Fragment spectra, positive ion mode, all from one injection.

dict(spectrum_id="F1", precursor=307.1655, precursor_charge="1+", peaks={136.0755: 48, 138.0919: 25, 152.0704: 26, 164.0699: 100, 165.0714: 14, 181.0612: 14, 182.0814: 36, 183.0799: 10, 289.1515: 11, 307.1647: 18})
Ion formula C16H23N2O4+; adduct and structure open. Observed at 3.1 min.
Peak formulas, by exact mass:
307.1647 precursor
183.0799 C13H11O+ (C3H12N2O3 lost)
182.0814 C9H12NO3+ (C7H11NO lost)
181.0612 C8H9N2O3+ (C8H14O lost)
164.0699 C9H10NO2+ (C7H13NO2 lost)
152.0704 C8H10NO2+ (C8H13NO2 lost)
138.0919 C8H12NO+ (C8H11NO3 lost)
136.0755 C8H10NO+ (C8H13NO3 lost)

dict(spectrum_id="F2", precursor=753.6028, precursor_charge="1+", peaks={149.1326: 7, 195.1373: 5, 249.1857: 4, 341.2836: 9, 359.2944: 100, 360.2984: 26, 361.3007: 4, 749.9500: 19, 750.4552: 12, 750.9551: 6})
Ion formula C48H81O6+; adduct and structure open. Observed at 6.3 min.
Peak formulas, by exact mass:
359.2944 C24H39O2+
341.2836 C24H37O+
249.1857 C16H25O2+
195.1373 C12H19O2+
149.1326 C11H17+

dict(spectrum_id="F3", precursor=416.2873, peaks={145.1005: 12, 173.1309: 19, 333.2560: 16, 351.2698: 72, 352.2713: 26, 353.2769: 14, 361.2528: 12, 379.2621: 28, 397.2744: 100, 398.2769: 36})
Unassigned. Observed at 5.6 min.

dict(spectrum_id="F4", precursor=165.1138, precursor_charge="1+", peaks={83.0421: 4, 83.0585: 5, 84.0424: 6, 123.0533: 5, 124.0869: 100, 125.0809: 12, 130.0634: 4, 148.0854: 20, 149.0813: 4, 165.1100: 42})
Ion formula C8H13N4+; adduct and structure open. Observed at 9.7 min.
Peak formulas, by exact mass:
148.0854 C8H10N3+ (NH3 lost)
125.0809 C5H9N4+ (C3H4 lost)
124.0869 C6H10N3+ (C2H3N lost)

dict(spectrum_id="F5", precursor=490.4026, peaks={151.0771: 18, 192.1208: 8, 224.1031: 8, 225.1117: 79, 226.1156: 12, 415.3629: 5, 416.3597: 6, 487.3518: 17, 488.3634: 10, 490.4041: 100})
No confident match or formula. Observed at 9.1 min.

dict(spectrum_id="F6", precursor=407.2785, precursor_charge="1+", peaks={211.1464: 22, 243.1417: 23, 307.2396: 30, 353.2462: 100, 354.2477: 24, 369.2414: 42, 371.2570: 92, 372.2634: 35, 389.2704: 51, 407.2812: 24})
Ion formula C24H39O5+; adduct and structure open. Observed at 4.1 min.
Peak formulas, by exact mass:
407.2812 precursor
389.2704 C24H37O4+ (H2O lost)
371.2570 C24H35O3+ (2 H2O lost)
353.2462 C24H33O2+ (3 H2O lost)
307.2396 C23H31+ (CH8O5 lost)
211.1464 C16H19+ (C8H20O5 lost)

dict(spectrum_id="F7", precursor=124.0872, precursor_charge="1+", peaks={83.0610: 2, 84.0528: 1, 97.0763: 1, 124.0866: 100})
Ion formula C6H10N3+; adduct and structure open. Observed at 8.4 min.
Peak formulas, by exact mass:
124.0866 precursor
97.0763 C5H9N2+ (HCN lost)
83.0610 C4H7N2+ (C2H3N lost)

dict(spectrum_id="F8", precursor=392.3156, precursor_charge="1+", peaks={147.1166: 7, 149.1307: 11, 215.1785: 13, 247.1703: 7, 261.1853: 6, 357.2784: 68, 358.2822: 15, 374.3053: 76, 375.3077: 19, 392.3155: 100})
Ion formula C24H42NO3+; adduct and structure open. Observed at 4.7 min.
Peak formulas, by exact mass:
392.3155 precursor
374.3053 C24H40NO2+ (H2O lost)
357.2784 C24H37O2+ (H2O + NH3 lost)
261.1853 C17H25O2+ (C7H17NO lost)
247.1703 C16H23O2+ (C8H19NO lost)
215.1785 C16H23+ (C8H19NO3 lost)
147.1166 C11H15+

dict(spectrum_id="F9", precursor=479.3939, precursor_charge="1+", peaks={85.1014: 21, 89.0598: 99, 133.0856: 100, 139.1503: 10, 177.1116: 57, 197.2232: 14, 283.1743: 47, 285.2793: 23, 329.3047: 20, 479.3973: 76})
Likely formula C26H54O7 ([M+H]+, ion C26H55O7+). Likely class: Organooxygen compounds. Observed at 7.3 min.
Structure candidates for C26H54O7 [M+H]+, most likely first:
3,6,9,12,15,18-Hexaoxadotriacontan-1-ol, CCCCCCCCCCCCCCOCCOCCOCCOCCOCCOCCO: 47%
something else: 53%
Peak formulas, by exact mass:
479.3973 precursor
329.3047 C20H41O3+ (C6H14O4 lost)
285.2793 C18H37O2+ (C8H18O5 lost)
283.1743 C12H27O7+ (C14H28 lost)
85.1014 C6H13+

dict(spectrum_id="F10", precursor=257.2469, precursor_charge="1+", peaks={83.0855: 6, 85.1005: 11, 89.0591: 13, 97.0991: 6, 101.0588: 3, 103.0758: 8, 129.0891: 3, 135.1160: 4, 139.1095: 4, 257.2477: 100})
Ion formula C16H33O2+; adduct and structure open. Likely class: Fatty Acyls. Observed at 7.6 min.
Structure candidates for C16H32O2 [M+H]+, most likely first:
Methyl pentadecanoate, CCCCCCCCCCCCCCC(=O)OC: 33%
Tetradecyl acetate, CCCCCCCCCCCCCCOC(C)=O: 6%
Ethyl myristate, CCCCCCCCCCCCCC(=O)OCC: 4%
something else: 57%
Peak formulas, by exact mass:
257.2477 precursor
135.1160 C10H15+ (C6H18O2 lost)
103.0758 C5H11O2+ (C11H22 lost)
101.0588 C5H9O2+ (C11H24 lost)
85.1005 C6H13+ (C10H20O2 lost)
83.0855 C6H11+ (C10H22O2 lost)

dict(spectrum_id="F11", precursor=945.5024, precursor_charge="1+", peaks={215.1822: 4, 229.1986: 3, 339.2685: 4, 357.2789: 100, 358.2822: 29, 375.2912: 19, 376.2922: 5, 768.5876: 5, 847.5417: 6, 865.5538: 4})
Ion formula C48H81O14S2+; adduct and structure open. Likely class: Steroids and steroid derivatives. Observed at 4.5 min.
Structure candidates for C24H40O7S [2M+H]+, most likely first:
Ursodeoxycholic acid 3-sulfate, CC(CCC(=O)O)C1CCC2C3C(O)CC4CC(OS(=O)(=O)O)CCC4(C)C3CCC12C: 13%
CC(CCC(=O)O)C1CCC2C3CCC4CC(OS(=O)(=O)O)CCC4(C)C3CC(O)C12C: 12%
deoxycholic acid 12-sulfate, CC(CCC(=O)O)C1CCC2C3CCC4CC(O)CCC4(C)C3CC(OS(=O)(=O)O)C12C: 6%
Chenodeoxycholic acid sulfate, CC(CCC(=O)O)C1CCC2C3C(OS(=O)(=O)O)CC4CC(O)CCC4(C)C3CCC12C: 4%
something else: 65%
Peak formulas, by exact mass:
865.5538 C48H81O11S+ (SO3 lost)
847.5417 C48H79O10S+ (H2O4S lost)

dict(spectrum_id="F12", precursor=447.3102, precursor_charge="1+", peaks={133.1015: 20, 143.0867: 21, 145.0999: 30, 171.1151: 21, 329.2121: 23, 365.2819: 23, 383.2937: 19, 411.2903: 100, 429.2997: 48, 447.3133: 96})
Ion formula C27H43O5+; adduct and structure open. Observed at 4.7 min.
Peak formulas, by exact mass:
447.3133 precursor
429.2997 C27H41O4+ (H2O lost)
411.2903 C27H39O3+ (2 H2O lost)
383.2937 C26H39O2+ (CH2O2 + H2O lost)
365.2819 C26H37O+ (CH6O4 lost)
329.2121 C21H29O3+ (C6H14O2 lost)
145.0999 C11H13+
133.1015 C10H13+

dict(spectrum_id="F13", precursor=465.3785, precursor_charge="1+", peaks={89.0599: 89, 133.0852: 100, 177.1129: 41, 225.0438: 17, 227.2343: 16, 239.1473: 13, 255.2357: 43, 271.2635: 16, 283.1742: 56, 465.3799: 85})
Likely formula C25H52O7 ([M+H]+, ion C25H53O7+). Observed at 7.0 min.
Structure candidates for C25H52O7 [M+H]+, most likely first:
CCCCCCCCCCCCCOCCOCCOCCOCCOCCOCCO: 26%
CC(C)CCCCCCCCCCOCCOCCOCCOCCOCCOCCO: 4%
something else: 70%
Peak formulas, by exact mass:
465.3799 precursor
283.1742 C12H27O7+ (C13H26 lost)
271.2635 C17H35O2+ (C8H18O5 lost)
239.1473 C10H23O6+

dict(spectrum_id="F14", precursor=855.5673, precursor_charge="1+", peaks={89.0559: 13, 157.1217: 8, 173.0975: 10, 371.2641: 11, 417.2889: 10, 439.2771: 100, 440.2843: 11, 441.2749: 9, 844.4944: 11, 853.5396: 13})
Likely formula C21H40N2O6 ([2M+Na]+, ion C42H80N4NaO12+). Likely class: Carboxylic acids and derivatives. This ion alone may not settle the call. Observed at 5.7 min.
Peak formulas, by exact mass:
157.1217 C9H17O2+

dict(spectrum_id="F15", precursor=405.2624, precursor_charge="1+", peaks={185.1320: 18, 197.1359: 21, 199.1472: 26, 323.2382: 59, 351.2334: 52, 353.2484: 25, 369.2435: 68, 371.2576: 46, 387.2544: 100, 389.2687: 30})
Ion formula C24H37O5+; adduct and structure open. Observed at 4.1 min.
Peak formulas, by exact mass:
387.2544 C24H35O4+ (H2O lost)
369.2435 C24H33O3+ (2 H2O lost)
351.2334 C24H31O2+ (3 H2O lost)
323.2382 C23H31O+ (CH6O4 lost)
199.1472 C15H19+
185.1320 C14H17+

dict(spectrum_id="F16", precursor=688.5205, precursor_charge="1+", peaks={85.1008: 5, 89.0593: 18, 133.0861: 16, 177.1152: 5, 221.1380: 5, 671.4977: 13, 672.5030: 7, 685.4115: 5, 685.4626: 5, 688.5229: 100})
Ion formula C34H74NO12+; adduct and structure open. Observed at 6.6 min.
Peak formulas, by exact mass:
688.5229 precursor
221.1380 C10H21O5+
177.1152 C11H15NO+•
133.0861 C6H13O3+
89.0593 C4H9O2+
85.1008 C6H13+

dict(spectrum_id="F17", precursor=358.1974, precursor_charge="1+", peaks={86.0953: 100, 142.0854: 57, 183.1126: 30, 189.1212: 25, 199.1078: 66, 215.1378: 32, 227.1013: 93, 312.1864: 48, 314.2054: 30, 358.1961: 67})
Likely formula C16H27N3O6 ([M+H]+, ion C16H28N3O6+). Observed at 2.9 min.
Peak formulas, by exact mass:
358.1961 precursor
314.2054 C15H28N3O4+ (CO2 lost)
227.1013 C10H15N2O4+ (C6H13NO2 lost)
215.1378 C10H19N2O3+ (C6H9NO3 lost)
199.1078 C9H15N2O3+ (C7H13NO3 lost)
183.1126 C9H15N2O2+ (C7H13NO4 lost)
142.0854 C7H12NO2+
86.0953 C5H12N+

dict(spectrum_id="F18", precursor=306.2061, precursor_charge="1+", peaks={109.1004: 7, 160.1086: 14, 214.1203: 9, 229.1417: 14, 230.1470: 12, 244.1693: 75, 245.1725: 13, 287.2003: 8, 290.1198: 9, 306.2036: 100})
Likely formula C18H27NO3 ([M+H]+, ion C18H28NO3+). Observed at 5.7 min.
Structure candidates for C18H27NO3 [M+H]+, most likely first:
Droxypropine, CCC(=O)C1(c2ccccc2)CCN(CCOCCO)CC1: 47%
something else: 53%
Peak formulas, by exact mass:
306.2036 precursor
244.1693 C16H22NO+ (C2H6O2 lost)
109.1004 C8H13+ (C10H15NO3 lost)

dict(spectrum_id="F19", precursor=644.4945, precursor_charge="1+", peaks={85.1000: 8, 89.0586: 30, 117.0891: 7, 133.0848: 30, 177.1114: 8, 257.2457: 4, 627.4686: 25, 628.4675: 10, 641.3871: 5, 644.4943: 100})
Likely formula C32H66O11 ([M+NH4]+, ion C32H70NO11+). Observed at 6.6 min.
Structure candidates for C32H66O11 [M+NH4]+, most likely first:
CCCCCCCCCCCCOCCOCCOCCOCCOCCOCCOCCOCCOCCOCCO: 51%
something else: 49%
Peak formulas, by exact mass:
644.4943 precursor
627.4686 C32H67O11+ (NH3 lost)
257.2457 C16H33O2+
177.1114 C8H17O4+
133.0848 C6H13O3+
89.0586 C4H9O2+
85.1000 C6H13+

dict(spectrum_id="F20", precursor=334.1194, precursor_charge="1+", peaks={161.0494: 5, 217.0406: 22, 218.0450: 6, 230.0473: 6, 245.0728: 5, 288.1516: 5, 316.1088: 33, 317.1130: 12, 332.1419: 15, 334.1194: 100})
Likely formula C16H16FN3O4 ([M+H]+, ion C16H17FN3O4+). Observed at 3.3 min.
Structure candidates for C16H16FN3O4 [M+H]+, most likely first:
O=CNCCNc1cc2c(cc1F)c(=O)c(C(=O)O)cn2C1CC1 (in silico): 17%
CC1COc2c(N3CC(N)C3)c(F)cc3c(=O)c(C(=O)O)cn1c23: 8%
something else: 75%
Peak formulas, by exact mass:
334.1194 precursor
316.1088 C16H15FN3O3+ (H2O lost)
245.0728 C13H10FN2O2+ (C3H7NO2 lost)
161.0494 C9H6FN2+ (C7H11NO4 lost)

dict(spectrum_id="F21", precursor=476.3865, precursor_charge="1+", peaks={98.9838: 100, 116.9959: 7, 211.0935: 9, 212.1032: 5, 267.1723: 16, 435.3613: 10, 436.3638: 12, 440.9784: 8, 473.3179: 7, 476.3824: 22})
Ion formula C26H55NO4P+; adduct and structure open. Observed at 8.9 min.
Peak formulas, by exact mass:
476.3824 precursor
435.3613 C24H52O4P+ (C2H3N lost)
267.1723 C12H28O4P+
212.1032 C7H19NO4P+
98.9838 H4O4P+

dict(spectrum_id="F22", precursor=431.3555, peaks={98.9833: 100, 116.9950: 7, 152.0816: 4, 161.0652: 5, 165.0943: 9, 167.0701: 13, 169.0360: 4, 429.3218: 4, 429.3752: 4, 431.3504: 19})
Not annotated. Observed at 9.2 min.

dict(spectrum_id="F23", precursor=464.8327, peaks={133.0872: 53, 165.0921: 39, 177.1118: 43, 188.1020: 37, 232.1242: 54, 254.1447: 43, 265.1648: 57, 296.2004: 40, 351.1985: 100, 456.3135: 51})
Unassigned. Observed at 7.4 min.

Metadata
Organism: Homo sapiens
MS platform: maXis
Study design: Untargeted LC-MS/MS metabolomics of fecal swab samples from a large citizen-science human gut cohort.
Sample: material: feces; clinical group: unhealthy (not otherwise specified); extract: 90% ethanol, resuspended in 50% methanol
Study: AmericanGut3K dataset
